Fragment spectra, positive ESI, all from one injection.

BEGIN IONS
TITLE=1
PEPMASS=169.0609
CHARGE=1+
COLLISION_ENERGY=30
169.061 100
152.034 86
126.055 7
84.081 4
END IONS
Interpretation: The ion is C7H9N2O3+. (p = 1.00). Observed at 1.8 min.
Peak assignments: 126.055: C6H8NO2+ (loss of HNCO) | 152.034: C7H6NO3+ (loss of NH3) | 169.061: C7H9N2O3+ (precursor)

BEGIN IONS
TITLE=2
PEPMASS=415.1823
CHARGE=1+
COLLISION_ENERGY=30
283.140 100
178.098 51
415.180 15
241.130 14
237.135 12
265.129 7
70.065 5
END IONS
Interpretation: C17H27N4O8+; most likely C17H26N4O8 as [M+H]+. No structure assigned. (p = 0.98). Observed at 1.8 min.
Possible structures for C17H26N4O8 [M+H]+ (probability): 0.17 CC(=O)NC(CCCCNc1ccn(C2OC(CO)C(O)C2O)c(=O)n1)C(=O)O (in silico) | 0.83 none of these
Peak assignments: 70.065: C4H8N+ | 178.098: C9H12N3O+ | 237.135: C11H17N4O2+ | 241.130: C10H17N4O3+ | 283.140: C12H19N4O4+ | 415.180: C17H27N4O8+ (precursor)

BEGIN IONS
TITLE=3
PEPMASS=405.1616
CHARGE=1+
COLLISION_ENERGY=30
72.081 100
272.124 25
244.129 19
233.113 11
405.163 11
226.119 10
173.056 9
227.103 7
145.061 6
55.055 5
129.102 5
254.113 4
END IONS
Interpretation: C15H25N4O9+; most likely C15H24N4O9 as [M+H]+. No structure assigned. (p = 1.00). Observed at 1.7 min.
Peak assignments: 55.055: C4H7+ | 72.081: C4H10N+ | 129.102: C6H13N2O+ | 145.061: C5H9N2O3+ | 173.056: C6H9N2O4+ | 226.119: C10H16N3O3+ | 227.103: C10H15N2O4+ | 233.113: C9H17N2O5+ | 244.129: C10H18N3O4+ | 254.113: C11H16N3O4+ | 272.124: C11H18N3O5+ | 405.163: C15H25N4O9+ (precursor)

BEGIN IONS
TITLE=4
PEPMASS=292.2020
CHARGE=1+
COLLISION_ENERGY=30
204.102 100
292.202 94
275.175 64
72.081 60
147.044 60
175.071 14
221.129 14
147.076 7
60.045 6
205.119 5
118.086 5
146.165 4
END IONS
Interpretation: C16H26N3O2+; most likely C16H25N3O2 as [M+H]+. No structure assigned. (p = 0.96). Observed at 1.8 min.
Possible structures for C16H25N3O2 [M+H]+ (probability): 0.19 NCCCCNCCCNC(=O)C=Cc1ccc(O)cc1 (in silico) | 0.13 p-Coumaroyl spermidine, NCCCNCCCCNC(=O)C=Cc1ccc(O)cc1 | 0.68 none of these
Peak assignments: 60.045: C2H6NO+ | 72.081: C4H10N+ | 118.086: C5H12NO2+ | 146.165: C7H20N3+ | 147.044: C9H7O2+ | 204.102: C12H14NO2+ (loss of C4H12N2) | 221.129: C12H17N2O2+ (loss of C4H9N) | 275.175: C16H23N2O2+ (loss of NH3) | 292.202: C16H26N3O2+ (precursor)

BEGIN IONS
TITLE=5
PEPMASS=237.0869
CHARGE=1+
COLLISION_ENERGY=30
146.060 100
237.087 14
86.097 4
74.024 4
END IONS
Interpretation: The ion is C11H13N2O4+. (p = 0.99). Observed at 1.9 min.
Possible structures for C11H12N2O4 [M+H]+ (probability): 0.34 3-(3-hydroxy-2-oxo-2,3-dihydro-1H-indol-3-yl)-alanine, NC(CC1(O)C(=O)Nc2ccccc21)C(=O)O | 0.06 O=C(O)C(Cc1c[nH]c2ccc(O)cc12)NO | 0.04 Formylkynurenine, NC(CC(=O)c1ccccc1NC=O)C(=O)O | 0.56 none of these
Peak assignments: 74.024: C2H4NO2+ | 146.060: C9H8NO+ (loss of C2H5NO3) | 237.087: C11H13N2O4+ (precursor)

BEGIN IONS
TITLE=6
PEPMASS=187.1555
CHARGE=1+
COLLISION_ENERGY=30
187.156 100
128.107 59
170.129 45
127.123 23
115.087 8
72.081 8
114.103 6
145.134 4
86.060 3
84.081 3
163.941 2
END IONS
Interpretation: C8H19N4O+; most likely C8H18N4O as [M+H]+. No structure assigned. (p = 0.98). Observed at 1.9 min.
Possible structures for C8H18N4O [M+H]+ (probability): 0.38 C3:0 Agmatine, CCC(=O)NCCCCNC(=N)N | 0.12 CC(=O)CNCCCCNC(=N)N | 0.04 CCC(=O)NC(=N)NCCCCN (in silico) | 0.46 none of these
Peak assignments: 72.081: C4H10N+ | 84.081: C5H10N+ | 86.060: C4H8NO+ | 114.103: C5H12N3+ (loss of C3H7NO) | 115.087: C5H11N2O+ (loss of C3H8N2) | 127.123: C7H15N2+ (loss of CH4N2O) | 128.107: C7H14NO+ (loss of CH5N3) | 145.134: C7H17N2O+ (loss of CH2N2) | 170.129: C8H16N3O+ (loss of NH3) | 187.156: C8H19N4O+ (precursor)

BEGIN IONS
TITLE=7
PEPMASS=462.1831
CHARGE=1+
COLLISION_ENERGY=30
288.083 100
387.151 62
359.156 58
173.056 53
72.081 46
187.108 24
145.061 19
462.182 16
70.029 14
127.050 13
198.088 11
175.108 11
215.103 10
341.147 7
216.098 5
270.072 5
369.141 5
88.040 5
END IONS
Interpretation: C17H28N5O10+; most likely C17H27N5O10 as [M+H]+. No structure assigned. (p = 0.99). Observed at 1.8 min.
Peak assignments: 70.029: C3H4NO+ | 72.081: C4H10N+ | 88.040: C3H6NO2+ | 127.050: C5H7N2O2+ | 145.061: C5H9N2O3+ | 173.056: C6H9N2O4+ | 175.108: C7H15N2O3+ | 187.108: C8H15N2O3+ | 198.088: C8H12N3O3+ | 215.103: C9H15N2O4+ | 216.098: C8H14N3O4+ | 270.072: C10H12N3O6+ | 288.083: C10H14N3O7+ | 341.147: C14H21N4O6+ | 359.156: C14H23N4O7+ | 369.141: C15H21N4O7+ (loss of C2H7NO3) | 387.151: C15H23N4O8+ (loss of C2H5NO2) | 462.182: C17H28N5O10+ (precursor)

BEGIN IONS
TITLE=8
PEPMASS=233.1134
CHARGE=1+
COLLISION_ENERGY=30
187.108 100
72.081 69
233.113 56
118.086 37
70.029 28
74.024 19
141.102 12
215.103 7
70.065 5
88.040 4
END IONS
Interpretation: C9H17N2O5+; most likely C9H16N2O5 as [M+H]+. No structure assigned. (p = 0.99). Observed at 1.9 min.
Possible structures for C9H16N2O5 [M+H]+ (probability): 0.46 CC(C)C(NC(=O)CC(N)C(=O)O)C(=O)O | 0.17 Aspartyl-Valine, CC(C)C(NC(=O)C(N)CC(=O)O)C(=O)O | 0.37 none of these
Peak assignments: 70.029: C3H4NO+ | 70.065: C4H8N+ | 72.081: C4H10N+ | 74.024: C2H4NO2+ | 88.040: C3H6NO2+ | 118.086: C5H12NO2+ | 141.102: C7H13N2O+ (loss of C2H4O4) | 187.108: C8H15N2O3+ (loss of CH2O2) | 215.103: C9H15N2O4+ (loss of H2O) | 233.113: C9H17N2O5+ (precursor)

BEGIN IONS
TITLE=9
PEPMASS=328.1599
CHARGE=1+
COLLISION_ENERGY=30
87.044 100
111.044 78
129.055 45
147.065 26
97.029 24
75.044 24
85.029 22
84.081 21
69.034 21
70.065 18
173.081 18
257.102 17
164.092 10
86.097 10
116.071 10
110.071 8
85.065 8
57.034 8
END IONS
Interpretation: The ion is C12H26NO9+. (p = 0.99). Observed at 1.7 min.
Peak assignments: 57.034: C3H5O+ | 69.034: C4H5O+ | 75.044: C3H7O2+ | 85.029: C4H5O2+ | 85.065: C5H9O+ | 87.044: C4H7O2+ | 97.029: C5H5O2+ | 111.044: C6H7O2+ | 129.055: C6H9O3+ | 147.065: C6H11O4+ | 164.092: C6H14NO4+ | 173.081: C8H13O4+ | 257.102: C12H17O6+ (loss of H9NO3)

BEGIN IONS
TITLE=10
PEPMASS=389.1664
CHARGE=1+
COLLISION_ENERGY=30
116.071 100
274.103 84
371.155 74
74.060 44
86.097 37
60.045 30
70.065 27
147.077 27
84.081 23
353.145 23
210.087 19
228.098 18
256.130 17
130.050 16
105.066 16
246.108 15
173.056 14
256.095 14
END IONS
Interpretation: C15H25N4O8+; most likely C15H24N4O8 as [M+H]+. No structure assigned. (p = 1.00). Observed at 1.9 min.
Peak assignments: 60.045: C2H6NO+ | 70.065: C4H8N+ | 74.060: C3H8NO+ | 84.081: C5H10N+ | 86.097: C5H12N+ | 105.066: C3H9N2O2+ | 116.071: C5H10NO2+ | 130.050: C5H8NO3+ | 147.077: C5H11N2O3+ | 173.056: C6H9N2O4+ | 210.087: C9H12N3O3+ | 228.098: C9H14N3O4+ | 246.108: C9H16N3O5+ | 256.095: C12H16O6+• | 256.130: C13H20O5+• | 274.103: C10H16N3O6+ | 371.155: C15H23N4O7+ (loss of H2O)

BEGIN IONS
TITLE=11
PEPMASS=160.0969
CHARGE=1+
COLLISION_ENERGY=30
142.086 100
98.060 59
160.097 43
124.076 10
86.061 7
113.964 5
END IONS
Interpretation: C7H14NO3+; most likely C7H13NO3 as [M+H]+. No structure assigned. (p = 0.99). Observed at 1.8 min.
Possible structures for C7H13NO3 [M+H]+ (probability): 0.17 1-(2,3-dihydroxypropyl)pyrrolidin-2-one, O=C1CCCN1CC(O)CO (in silico) | 0.83 none of these
Peak assignments: 86.061: C4H8NO+ (loss of C3H6O2) | 98.060: C5H8NO+ (loss of C2H6O2) | 124.076: C7H10NO+ (loss of 2 H2O) | 142.086: C7H12NO2+ (loss of H2O) | 160.097: C7H14NO3+ (precursor)

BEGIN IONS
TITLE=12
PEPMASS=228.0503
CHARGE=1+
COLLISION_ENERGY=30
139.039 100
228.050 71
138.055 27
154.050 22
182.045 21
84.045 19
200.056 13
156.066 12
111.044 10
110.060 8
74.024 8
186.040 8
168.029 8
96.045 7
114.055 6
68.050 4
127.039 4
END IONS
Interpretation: The ion is C9H10NO6+. Class: Carboxylic acids and derivatives. (p = 0.99). Observed at 1.9 min.
Peak assignments: 68.050: C4H6N+ | 74.024: C2H4NO2+ | 84.045: C4H6NO+ | 96.045: C5H6NO+ | 110.060: C6H8NO+ | 111.044: C6H7O2+ | 114.055: C5H8NO2+ | 127.039: C6H7O3+ | 138.055: C7H8NO2+ (loss of C2H2O4) | 139.039: C7H7O3+ (loss of C2H3NO3) | 154.050: C7H8NO3+ (loss of C2H2O3) | 156.066: C7H10NO3+ (loss of C2O3) | 168.029: C7H6NO4+ (loss of C2H4O2) | 182.045: C8H8NO4+ (loss of CH2O2) | 186.040: C7H8NO5+ (loss of C2H2O) | 200.056: C8H10NO5+ (loss of CO) | 228.050: C9H10NO6+ (precursor)

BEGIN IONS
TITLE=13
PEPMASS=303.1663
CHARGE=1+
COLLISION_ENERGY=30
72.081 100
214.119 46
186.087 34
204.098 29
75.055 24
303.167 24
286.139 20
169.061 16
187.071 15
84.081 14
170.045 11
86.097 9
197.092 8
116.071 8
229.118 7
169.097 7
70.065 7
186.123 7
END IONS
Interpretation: C12H23N4O5+; most likely C12H22N4O5 as [M+H]+. No structure assigned. (p = 0.99). Observed at 1.8 min.
Possible structures for C12H22N4O5 [M+H]+ (probability): 0.10 Val-Asn-Ala, CC(NC(=O)C(CC(N)=O)NC(=O)C(N)C(C)C)C(=O)O | 0.90 none of these
Peak assignments: 70.065: C4H8N+ | 72.081: C4H10N+ | 75.055: C2H7N2O+ | 84.081: C5H10N+ | 86.097: C5H12N+ | 116.071: C5H10NO2+ | 169.061: C7H9N2O3+ | 169.097: C8H13N2O2+ | 170.045: C7H8NO4+ | 186.087: C7H12N3O3+ | 186.123: C8H16N3O2+ | 187.071: C7H11N2O4+ | 197.092: C9H13N2O3+ | 204.098: C7H14N3O4+ (loss of C5H9NO) | 214.119: C9H16N3O3+ (loss of C3H7NO2) | 229.118: C10H17N2O4+ (loss of C2H6N2O) | 286.139: C12H20N3O5+ (loss of NH3) | 303.167: C12H23N4O5+ (precursor)

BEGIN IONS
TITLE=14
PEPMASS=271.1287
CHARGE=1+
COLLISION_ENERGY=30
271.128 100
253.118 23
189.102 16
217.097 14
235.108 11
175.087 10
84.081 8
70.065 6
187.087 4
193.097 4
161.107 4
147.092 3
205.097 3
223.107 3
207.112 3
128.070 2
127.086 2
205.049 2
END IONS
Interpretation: C12H19N2O5+; most likely C12H18N2O5 as [M+H]+. No structure assigned. (p = 0.97). Observed at 1.9 min.
Possible structures for C12H18N2O5 [M+H]+ (probability): 0.27 OCC(O)C=Cc1cnc(CC(O)C(O)CO)cn1 | 0.73 none of these
Peak assignments: 70.065: C4H8N+ | 84.081: C5H10N+ | 127.086: C6H11N2O+ | 128.070: C6H10NO2+ | 147.092: C9H11N2+ | 161.107: C10H13N2+ | 175.087: C10H11N2O+ (loss of C2H8O4) | 187.087: C11H11N2O+ (loss of CH8O4) | 189.102: C11H13N2O+ (loss of CH6O4) | 193.097: C10H13N2O2+ (loss of C2H6O3) | 205.097: C11H13N2O2+ (loss of CH6O3) | 207.112: C11H15N2O2+ (loss of CH2O2 + H2O) | 217.097: C12H13N2O2+ (loss of 3 H2O) | 235.108: C12H15N2O3+ (loss of 2 H2O) | 253.118: C12H17N2O4+ (loss of H2O) | 271.128: C12H19N2O5+ (precursor)

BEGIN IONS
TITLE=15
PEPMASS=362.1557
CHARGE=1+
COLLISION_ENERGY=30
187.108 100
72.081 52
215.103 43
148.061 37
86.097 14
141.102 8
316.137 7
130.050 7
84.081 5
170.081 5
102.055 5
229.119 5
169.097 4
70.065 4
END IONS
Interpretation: C14H24N3O8+; most likely C14H23N3O8 as [M+H]+. No structure assigned. (p = 0.96). Observed at 1.9 min.
Peak assignments: 70.065: C4H8N+ | 72.081: C4H10N+ | 84.081: C5H10N+ | 86.097: C5H12N+ | 102.055: C4H8NO2+ | 130.050: C5H8NO3+ | 141.102: C7H13N2O+ | 148.061: C5H10NO4+ | 169.097: C8H13N2O2+ | 170.081: C8H12NO3+ | 187.108: C8H15N2O3+ | 215.103: C9H15N2O4+ | 229.119: C10H17N2O4+

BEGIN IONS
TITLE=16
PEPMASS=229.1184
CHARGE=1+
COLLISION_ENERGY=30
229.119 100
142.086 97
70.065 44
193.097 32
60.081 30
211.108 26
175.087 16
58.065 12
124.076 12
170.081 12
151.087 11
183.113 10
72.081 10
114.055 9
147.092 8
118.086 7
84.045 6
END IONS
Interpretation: The ion is C10H17N2O4+. (p = 1.00). Observed at 1.8 min.
Peak assignments: 58.065: C3H8N+ | 60.081: C3H10N+ | 70.065: C4H8N+ | 72.081: C4H10N+ | 84.045: C4H6NO+ | 114.055: C5H8NO2+ | 118.086: C5H12NO2+ | 124.076: C7H10NO+ | 142.086: C7H12NO2+ (loss of C3H5NO2) | 147.092: C9H11N2+ (loss of CH6O4) | 151.087: C8H11N2O+ (loss of C2H6O3) | 170.081: C8H12NO3+ (loss of C2H5NO) | 175.087: C10H11N2O+ (loss of 3 H2O) | 183.113: C9H15N2O2+ (loss of CH2O2) | 193.097: C10H13N2O2+ (loss of 2 H2O) | 211.108: C10H15N2O3+ (loss of H2O) | 229.119: C10H17N2O4+ (precursor)

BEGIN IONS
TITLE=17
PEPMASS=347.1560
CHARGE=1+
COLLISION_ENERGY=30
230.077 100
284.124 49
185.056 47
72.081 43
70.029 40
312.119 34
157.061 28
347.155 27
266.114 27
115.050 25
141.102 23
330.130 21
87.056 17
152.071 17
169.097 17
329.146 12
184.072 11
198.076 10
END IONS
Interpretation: C13H23N4O7+; most likely C13H22N4O7 as [M+H]+. No structure assigned. (p = 0.99). Observed at 1.9 min.
Peak assignments: 70.029: C3H4NO+ | 72.081: C4H10N+ | 87.056: C3H7N2O+ | 115.050: C4H7N2O2+ | 141.102: C7H13N2O+ | 152.071: C8H10NO2+ | 157.061: C6H9N2O3+ | 169.097: C8H13N2O2+ | 184.072: C7H10N3O3+ | 185.056: C7H9N2O4+ | 198.076: C9H12NO4+ | 230.077: C8H12N3O5+ | 266.114: C12H16N3O4+ (loss of CH7NO3) | 284.124: C12H18N3O5+ (loss of CH5NO2) | 312.119: C13H18N3O6+ (loss of H2O + NH3) | 329.146: C13H21N4O6+ (loss of H2O) | 330.130: C13H20N3O7+ (loss of NH3) | 347.155: C13H23N4O7+ (precursor)

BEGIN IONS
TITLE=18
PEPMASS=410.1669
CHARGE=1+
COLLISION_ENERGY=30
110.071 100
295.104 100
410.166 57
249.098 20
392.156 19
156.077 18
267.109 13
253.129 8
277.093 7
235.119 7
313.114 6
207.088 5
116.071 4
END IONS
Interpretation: C17H24N5O7+; most likely C17H23N5O7 as [M+H]+. No structure assigned. (p = 1.00). Observed at 1.9 min.
Possible structures for C17H23N5O7 [M+H]+ (probability): 0.22 CC(=O)NC(CC(=O)O)C(=O)NC(Cc1cnc[nH]1)C(=O)N1CCCC1C(=O)O (in silico) | 0.78 none of these
Peak assignments: 110.071: C5H8N3+ | 116.071: C5H10NO2+ | 156.077: C6H10N3O2+ | 207.088: C9H11N4O2+ | 235.119: C11H15N4O2+ | 249.098: C11H13N4O3+ | 253.129: C11H17N4O3+ | 267.109: C11H15N4O4+ | 277.093: C12H13N4O4+ | 295.104: C12H15N4O5+ | 313.114: C12H17N4O6+ (loss of C5H7NO) | 392.156: C17H22N5O6+ (loss of H2O) | 410.166: C17H24N5O7+ (precursor)

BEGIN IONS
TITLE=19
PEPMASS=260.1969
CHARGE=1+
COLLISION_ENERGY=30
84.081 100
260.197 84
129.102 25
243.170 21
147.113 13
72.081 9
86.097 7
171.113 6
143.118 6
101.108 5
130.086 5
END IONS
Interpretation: [M+H]+, C12H25N3O3, CC(C)CC(NC(=O)C(N)CCCCN)C(=O)O, H-Lys-Leu-OH [level 2] Ambiguous: Lysyl-Isoleucine (CCC(C)C(NC(=O)C(N)CCCCN)C(=O)O) fits too. Observed at 1.9 min.
Peak assignments: 84.081: C5H10N+ | 86.097: C5H12N+ | 101.108: C5H13N2+ | 129.102: C6H13N2O+ | 130.086: C6H12NO2+ | 147.113: C6H15N2O2+ | 243.170: C12H23N2O3+ (loss of NH3) | 260.197: C12H26N3O3+ (precursor)

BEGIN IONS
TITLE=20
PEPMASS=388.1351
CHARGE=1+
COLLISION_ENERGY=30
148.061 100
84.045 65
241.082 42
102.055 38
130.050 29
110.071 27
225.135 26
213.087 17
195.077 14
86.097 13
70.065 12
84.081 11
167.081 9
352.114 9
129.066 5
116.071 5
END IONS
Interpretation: Best ion formula, uncertain: C15H22N3O9+. (p = 0.69). Observed at 1.8 min.
Possible structures for C15H21N3O9 [M+H]+ (probability): 0.11 O=C(O)CCC(NC(=O)C(CCC(=O)O)NC(=O)C1CCC(=O)N1)C(=O)O (in silico) | 0.89 none of these
Peak assignments: 70.065: C4H8N+ | 84.045: C4H6NO+ | 84.081: C5H10N+ | 86.097: C5H12N+ | 102.055: C4H8NO2+ | 110.071: C5H8N3+ | 116.071: C5H10NO2+ | 129.066: C5H9N2O2+ | 130.050: C5H8NO3+ | 148.061: C5H10NO4+ | 167.081: C8H11N2O2+ | 195.077: C9H11N2O3+ | 213.087: C9H13N2O4+ | 241.082: C10H13N2O5+ | 352.114: C15H18N3O7+ (loss of 2 H2O)

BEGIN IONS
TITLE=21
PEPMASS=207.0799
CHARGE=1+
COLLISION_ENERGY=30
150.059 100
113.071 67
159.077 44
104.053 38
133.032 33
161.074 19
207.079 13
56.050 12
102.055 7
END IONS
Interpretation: C7H14N2O3S, seen as [M+H]+. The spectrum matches Glycyl-dl-methionine, CSCCC(NC(=O)CN)C(=O)O (MSI level 2). Observed at 1.9 min.
Peak assignments: 56.050: C3H6N+ | 102.055: C4H8NO2+ | 104.053: C4H10NS+ | 113.071: C5H9N2O+ (loss of C2H6O2S) | 133.032: C5H9O2S+ (*C(CCSC)C(=O)O) | 150.059: C5H12NO2S+ (*NC(CCSC)C(=O)O) | 159.077: C6H11N2O3+ (loss of CH4S) | 161.074: C6H13N2OS+ (loss of CH2O2) | 207.079: C7H15N2O3S+ (precursor)

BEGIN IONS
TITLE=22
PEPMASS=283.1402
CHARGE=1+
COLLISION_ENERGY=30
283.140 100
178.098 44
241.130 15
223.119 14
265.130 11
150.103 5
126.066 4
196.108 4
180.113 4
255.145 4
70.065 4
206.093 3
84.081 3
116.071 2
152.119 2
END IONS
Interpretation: The ion is C12H19N4O4+. Class: Carboxylic acids and derivatives. (p = 0.98). Observed at 1.8 min.
Peak assignments: 70.065: C4H8N+ | 84.081: C5H10N+ | 116.071: C5H10NO2+ | 126.066: C5H8N3O+ | 150.103: C8H12N3+ | 152.119: C8H14N3+ | 178.098: C9H12N3O+ | 180.113: C9H14N3O+ | 196.108: C9H14N3O2+ (loss of C3H5NO2) | 206.093: C10H12N3O2+ (loss of C2H7NO2) | 223.119: C10H15N4O2+ (loss of C2H4O2) | 241.130: C10H17N4O3+ (loss of C2H2O) | 255.145: C11H19N4O3+ (loss of CO) | 265.130: C12H17N4O3+ (loss of H2O) | 283.140: C12H19N4O4+ (precursor)

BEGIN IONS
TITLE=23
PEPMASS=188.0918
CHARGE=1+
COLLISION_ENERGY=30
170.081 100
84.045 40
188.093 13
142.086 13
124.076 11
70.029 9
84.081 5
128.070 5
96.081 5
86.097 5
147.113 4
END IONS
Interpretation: C8H14NO4+; most likely C8H13NO4 as [M+H]+. No structure assigned. (p = 0.90). Observed at 1.9 min.
Possible structures for C8H13NO4 [M+H]+ (probability): 0.10 4-amino-5-oxo-5-prop-2-enoxypentanoic acid, C=CCOC(=O)C(N)CCC(=O)O | 0.05 2-(prop-2-enylamino)pentanedioic acid, C=CCNC(CCC(=O)O)C(=O)O | 0.85 none of these
Peak assignments: 70.029: C3H4NO+ | 84.045: C4H6NO+ | 84.081: C5H10N+ | 86.097: C5H12N+ | 96.081: C6H10N+ (loss of C2H4O4) | 124.076: C7H10NO+ (loss of CH2O2 + H2O) | 128.070: C6H10NO2+ (loss of C2H4O2) | 142.086: C7H12NO2+ (loss of CH2O2) | 170.081: C8H12NO3+ (loss of H2O) | 188.093: C8H14NO4+ (precursor)

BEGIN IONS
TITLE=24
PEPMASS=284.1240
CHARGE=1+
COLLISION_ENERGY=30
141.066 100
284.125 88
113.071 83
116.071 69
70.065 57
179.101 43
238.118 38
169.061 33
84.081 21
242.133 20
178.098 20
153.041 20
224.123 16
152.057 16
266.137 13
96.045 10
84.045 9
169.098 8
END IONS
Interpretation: C12H18N3O5+; most likely C12H17N3O5 as [M+H]+. No structure assigned. (p = 0.82). Observed at 1.8 min.
Peak assignments: 70.065: C4H8N+ | 84.045: C4H6NO+ | 84.081: C5H10N+ | 96.045: C5H6NO+ | 113.071: C5H9N2O+ | 116.071: C5H10NO2+ | 141.066: C6H9N2O2+ | 169.061: C7H9N2O3+ | 169.098: C8H13N2O2+ | 178.098: C9H12N3O+ | 238.118: C11H16N3O3+ (loss of CH2O2) | 284.125: C12H18N3O5+ (precursor)

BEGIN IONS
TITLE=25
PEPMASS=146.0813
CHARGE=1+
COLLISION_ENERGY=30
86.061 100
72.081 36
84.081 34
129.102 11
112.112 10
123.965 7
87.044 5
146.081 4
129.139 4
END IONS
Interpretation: C6H12NO3+; most likely C6H11NO3 as [M+H]+. No structure assigned. (p = 0.94). Observed at 1.9 min.
Possible structures for C6H11NO3 [M+H]+ (probability): 0.36 4-acetamidobutanoate, CC(=O)NCCCC(=O)O | 0.64 none of these
Peak assignments: 72.081: C4H10N+ (loss of C2H2O3) | 84.081: C5H10N+ (loss of CH2O3) | 86.061: C4H8NO+ (loss of C2H4O2) | 87.044: C4H7O2+ (loss of C2H5NO) | 146.081: C6H12NO3+ (precursor)

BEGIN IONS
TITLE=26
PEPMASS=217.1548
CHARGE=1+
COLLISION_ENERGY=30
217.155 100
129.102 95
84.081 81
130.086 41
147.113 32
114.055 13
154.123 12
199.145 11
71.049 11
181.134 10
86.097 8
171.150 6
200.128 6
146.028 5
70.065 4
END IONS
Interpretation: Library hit: Lys-C4:0; C10H20N2O3; [M+H]+; CCCC(=O)NC(CCCCN)C(=O)O. The spectrum does not separate it from C4:0 N-Acyl Lysine (CCCC(=O)NCCCCC(N)C(=O)O). Observed at 1.9 min.
Peak assignments: 70.065: C4H8N+ | 71.049: C4H7O+ | 84.081: C5H10N+ | 86.097: C5H12N+ | 129.102: C6H13N2O+ (loss of C4H8O2) | 130.086: C6H12NO2+ (loss of C4H9NO) | 147.113: C6H15N2O2+ (loss of C4H6O) | 154.123: C9H16NO+ (loss of CH5NO2) | 181.134: C10H17N2O+ (loss of 2 H2O) | 199.145: C10H19N2O2+ (loss of H2O) | 200.128: C10H18NO3+ (loss of NH3) | 217.155: C10H21N2O3+ (precursor)

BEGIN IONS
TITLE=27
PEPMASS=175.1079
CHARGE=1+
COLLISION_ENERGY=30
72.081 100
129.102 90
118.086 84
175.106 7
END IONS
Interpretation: Gly-Val, C7H14N2O3, [M+H]+, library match (level 2). SMILES C(=O)(O)C(N=C(O)CN)C(C)C Ambiguous: CC(CC(N)=O)NC(C)C(=O)O fits too. Observed at 1.7 min.
Peak assignments: 72.081: C4H10N+ | 118.086: C5H12NO2+ (loss of C2H3NO) | 129.102: C6H13N2O+ (loss of CH2O2) | 175.106: C7H15N2O3+ (precursor)

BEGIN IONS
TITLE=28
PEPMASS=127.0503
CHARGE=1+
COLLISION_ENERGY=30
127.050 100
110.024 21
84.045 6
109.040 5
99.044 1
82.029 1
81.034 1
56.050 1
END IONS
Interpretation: [M+H]+, C5H6N2O2, Cc1cnc(O)nc1O, Thymine [level 2]. Observed at 1.8 min.
Peak assignments: 56.050: C3H6N+ (loss of C2HNO2) | 82.029: C4H4NO+ (loss of CH3NO) | 84.045: C4H6NO+ (loss of HNCO) | 109.040: C5H5N2O+ (loss of H2O) | 110.024: C5H4NO2+ (loss of NH3) | 127.050: C5H7N2O2+ (precursor)

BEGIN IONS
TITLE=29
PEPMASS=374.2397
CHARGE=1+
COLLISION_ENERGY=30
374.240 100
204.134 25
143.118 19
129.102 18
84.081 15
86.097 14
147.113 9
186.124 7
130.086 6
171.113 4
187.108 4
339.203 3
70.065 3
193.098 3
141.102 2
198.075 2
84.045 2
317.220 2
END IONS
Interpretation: C16H32N5O5+; most likely C16H31N5O5 as [M+H]+. No structure assigned. Class: Polypeptides. (p = 0.99). Observed at 1.7 min.
Possible structures for C16H31N5O5 [M+H]+ (probability): 0.19 CC(C)CC(NC(=O)CN)C(=O)NCC(=O)NC(CCCCN)C(=O)O (in silico) | 0.81 none of these
Peak assignments: 70.065: C4H8N+ | 84.045: C4H6NO+ | 84.081: C5H10N+ | 86.097: C5H12N+ | 129.102: C6H13N2O+ | 130.086: C6H12NO2+ | 141.102: C7H13N2O+ | 143.118: C7H15N2O+ | 147.113: C6H15N2O2+ | 171.113: C8H15N2O2+ | 186.124: C8H16N3O2+ | 187.108: C8H15N2O3+ | 193.098: C10H13N2O2+ | 198.075: C9H12NO4+ | 204.134: C8H18N3O3+ | 339.203: C16H27N4O4+ (loss of H2O + NH3) | 374.240: C16H32N5O5+ (precursor)

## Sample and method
Mass spectrometer: Thermo Q Exactive Orbitrap
Sample: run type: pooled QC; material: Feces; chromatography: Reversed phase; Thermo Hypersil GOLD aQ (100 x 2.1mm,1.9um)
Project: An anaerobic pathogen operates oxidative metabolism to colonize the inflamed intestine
